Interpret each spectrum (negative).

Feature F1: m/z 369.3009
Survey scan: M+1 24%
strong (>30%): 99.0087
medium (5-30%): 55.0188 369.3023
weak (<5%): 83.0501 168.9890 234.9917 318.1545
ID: Ion C22H41O4-, likely [M-H]- of C22H42O4; structure open. Class: Fatty Acyls. Elutes at 1.2 min. Energy setting: 40.
Candidates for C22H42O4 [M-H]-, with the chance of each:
  0.16 4-octadecoxy-4-oxobutanoic acid, CCCCCCCCCCCCCCCCCCOC(=O)CCC(=O)O
  0.07 4-(16-methylheptadecoxy)-4-oxobutanoic acid, CC(C)CCCCCCCCCCCCCCCOC(=O)CCC(=O)O
  0.77 other

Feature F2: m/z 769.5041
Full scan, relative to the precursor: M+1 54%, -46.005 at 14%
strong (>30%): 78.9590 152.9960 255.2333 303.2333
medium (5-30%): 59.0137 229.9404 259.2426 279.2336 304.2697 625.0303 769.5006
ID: Head-group and chain ions give phosphatidylglycerol (or its isomer BMP): PG 16:0_20:4, C42H75O10P, [M-H]-. Elutes at 1.2 min. Energy setting: 40.

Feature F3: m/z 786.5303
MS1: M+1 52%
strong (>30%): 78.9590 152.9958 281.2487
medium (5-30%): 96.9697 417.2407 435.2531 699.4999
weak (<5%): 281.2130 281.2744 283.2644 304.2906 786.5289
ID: Head-group and chain ions give phosphatidylserine: PS 18:1_18:1, C42H78NO10P, [M-H]-. Elutes at 1.2 min. Energy setting: 40.

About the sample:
Instrument: Thermo Q Exactive HF-X Orbitrap
Sample: method: data-dependent MS/MS, negative mode; run type: pooled QC; material: Brain; chromatography: HILIC; SeQuant ZIC- pHILIC (150 x 2.1mm,5um)
Data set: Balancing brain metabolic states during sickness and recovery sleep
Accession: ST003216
